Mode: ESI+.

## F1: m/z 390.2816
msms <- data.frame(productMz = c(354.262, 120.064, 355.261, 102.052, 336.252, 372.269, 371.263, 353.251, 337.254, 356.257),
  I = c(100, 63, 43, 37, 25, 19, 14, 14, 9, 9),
  label = c("C20H36NO4+ loss of 2 H2O", "C4H10NO3+", NA, NA, "C20H34NO3+ loss of 3 H2O", "C20H38NO5+ loss of H2O", NA, NA, NA, NA))
What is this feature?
Ion C20H40NO6+, likely [M+H]+ of C20H39NO6; structure open. Retention 13.9 min.
Structure candidates for C20H39NO6 [M+H]+, most likely first: CC(O)C(NC(=O)CCCCCCCC(O)CCCCCCCO)C(=O)O (in silico) 0.06 | CC(O)C(NC(=O)CCCCCCCCC(O)CCCCCCO)C(=O)O (in silico) 0.04 | CCCCCCC(O)C(O)CCCCCCCC(=O)NC(C(=O)O)C(C)O (in silico) 0.04 | none of these 0.86

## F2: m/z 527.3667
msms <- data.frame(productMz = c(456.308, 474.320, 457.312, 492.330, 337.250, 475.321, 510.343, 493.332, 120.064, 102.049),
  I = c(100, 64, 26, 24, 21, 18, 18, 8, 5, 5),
  label = c("C28H42NO4+ loss of H9NO3", "C28H44NO5+ loss of 2 H2O + NH3", NA, "C28H46NO6+ loss of H2O + NH3", "C19H33N2O3+", NA, "C28H48NO7+ loss of NH3", NA, "C4H10NO3+", NA))
Best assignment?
Composition C28H51N2O7+; not identified further. Class: Steroids and steroid derivatives. Retention 14.1 min.

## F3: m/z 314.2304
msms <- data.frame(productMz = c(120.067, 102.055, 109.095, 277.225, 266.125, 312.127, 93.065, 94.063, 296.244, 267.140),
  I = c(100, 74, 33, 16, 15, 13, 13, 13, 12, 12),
  label = c("C4H10NO3+", "C4H8NO2+", NA, NA, NA, NA, NA, "C6H8N+", NA, NA))
What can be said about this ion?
Composition C17H32NO4+; not identified further. Retention 14.2 min.

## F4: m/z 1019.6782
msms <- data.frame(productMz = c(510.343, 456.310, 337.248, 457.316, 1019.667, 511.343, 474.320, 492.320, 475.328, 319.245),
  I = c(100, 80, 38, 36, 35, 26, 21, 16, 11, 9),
  label = c("C28H48NO7+", NA, NA, NA, "C56H95N2O14+ (precursor)", NA, "C28H44NO5+", "C35H42NO+", NA, "C17H35O5+"))
Best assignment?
Best ion formula, uncertain: C56H95N2O14+. Retention 14.2 min.

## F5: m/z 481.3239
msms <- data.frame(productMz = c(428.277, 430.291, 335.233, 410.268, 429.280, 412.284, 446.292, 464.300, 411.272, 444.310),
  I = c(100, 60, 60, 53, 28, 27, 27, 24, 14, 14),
  label = c("C26H38NO4+ loss of 2 H2O + NH3", NA, NA, "C26H36NO3+ loss of H9NO3", NA, NA, "C26H40NO5+ loss of H2O + NH3", "C26H42NO6+ loss of NH3", NA, NA))
What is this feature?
Ion C26H45N2O6+, likely [M+NH4]+ of C26H41NO6; structure open. Class: Steroids and steroid derivatives. Retention 14.2 min.
Structure candidates for C26H41NO6 [M+NH4]+, most likely first: 7-oxo-glycodeoxycholate, CC(CCC(=O)NCC(=O)O)C1CCC2C3C(=O)CC4CC(O)CCC4(C)C3CC(O)C12C 0.16 | none of these 0.84

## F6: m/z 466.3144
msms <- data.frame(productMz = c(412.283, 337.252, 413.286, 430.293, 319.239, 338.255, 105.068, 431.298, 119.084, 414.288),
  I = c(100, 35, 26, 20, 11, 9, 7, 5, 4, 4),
  label = c("C26H38NO3+ loss of 3 H2O", "C24H33O+", NA, "C26H40NO4+ loss of 2 H2O", "C24H31+", NA, "C8H9+", NA, "C9H11+", NA))
Best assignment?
Composition C26H44NO6+; not identified further. Class: Steroids and steroid derivatives. Retention 14.3 min.

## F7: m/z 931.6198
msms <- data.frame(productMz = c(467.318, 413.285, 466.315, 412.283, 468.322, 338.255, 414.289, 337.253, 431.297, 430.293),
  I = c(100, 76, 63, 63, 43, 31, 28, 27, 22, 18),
  label = c(NA, NA, "C26H44NO6+", "C26H38NO3+", NA, NA, NA, "C24H33O+", NA, "C26H40NO4+"))
Which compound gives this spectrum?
Composition C52H87N2O12+; not identified further. Class: Steroids and steroid derivatives. Retention 14.3 min.

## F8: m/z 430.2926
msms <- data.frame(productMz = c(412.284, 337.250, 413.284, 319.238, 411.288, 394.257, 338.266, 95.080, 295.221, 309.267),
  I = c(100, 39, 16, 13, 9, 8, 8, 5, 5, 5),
  label = c("C26H38NO3+ loss of H2O", "C24H33O+ loss of C2H7NO3", NA, "C24H31+", NA, NA, "C20H36NO3+ loss of C6H4O", NA, NA, NA))
Which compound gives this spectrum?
Composition C26H40NO4+; not identified further. Retention 14.4 min.

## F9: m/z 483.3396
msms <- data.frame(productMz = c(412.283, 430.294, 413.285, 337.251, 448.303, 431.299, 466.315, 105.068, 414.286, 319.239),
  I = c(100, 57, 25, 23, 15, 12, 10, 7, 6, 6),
  label = c("C26H38NO3+ loss of H9NO3", "C26H40NO4+ loss of 2 H2O + NH3", NA, "C24H33O+", "C26H42NO5+ loss of H2O + NH3", NA, "C26H44NO6+ loss of NH3", "C8H9+", NA, NA))
Identity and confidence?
Composition C26H47N2O6+; not identified further. Class: Steroids and steroid derivatives. Retention 14.4 min.

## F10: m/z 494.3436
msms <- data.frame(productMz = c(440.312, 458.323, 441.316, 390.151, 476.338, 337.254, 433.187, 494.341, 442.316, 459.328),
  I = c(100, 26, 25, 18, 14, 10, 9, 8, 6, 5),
  label = c("C28H42NO3+ loss of 3 H2O", "C28H44NO4+ loss of 2 H2O", NA, NA, "C28H46NO5+ loss of H2O", "C17H37O6+", NA, "C28H48NO6+ (precursor)", NA, NA))
Identity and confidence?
Ion C28H48NO6+, likely [M+H]+ of C28H47NO6; structure open. Class: Steroids and steroid derivatives. Retention 14.6 min.
Structure candidates for C28H47NO6 [M+H]+, most likely first: CCOC(=O)CNC(=O)CCC(C)C1CCC2C3C(O)CC4CC(O)CCC4(C)C3CC(O)C12C 0.21 | none of these 0.79

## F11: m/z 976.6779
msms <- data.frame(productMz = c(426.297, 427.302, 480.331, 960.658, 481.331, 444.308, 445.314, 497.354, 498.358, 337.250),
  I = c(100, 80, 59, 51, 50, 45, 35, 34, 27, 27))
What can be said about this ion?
Ion C54H94N3O12+, likely [2M+NH4]+ of C27H45NO6; structure open. Class: Steroids and steroid derivatives. This ion alone may not settle the call. Retention 14.9 min.

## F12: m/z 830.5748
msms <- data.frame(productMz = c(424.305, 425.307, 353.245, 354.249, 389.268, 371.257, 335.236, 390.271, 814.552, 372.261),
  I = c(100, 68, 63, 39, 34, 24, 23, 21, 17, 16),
  label = c("C24H42NO5+", NA, "C24H33O2+", "C16H36NO7+", "C24H37O4+", "C24H35O3+", "C24H31O+", NA, NA, NA))
Annotation?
Composition C48H80NO10+; not identified further. This ion alone may not settle the call. Retention 15.0 min.

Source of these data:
Organism or sample type: Bacillus axarquiensis
Mass spectrometer: micrOTOF-Q II
Sample: medium: A1 liquid medium; extract: ethyl acetate; insecticidal activity class: C; method: C18 reverse phase, ESI positive, micrOTOF-Q II; material: bacterial culture extract
Study: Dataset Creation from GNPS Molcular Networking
Tags: Marine, Bacteria
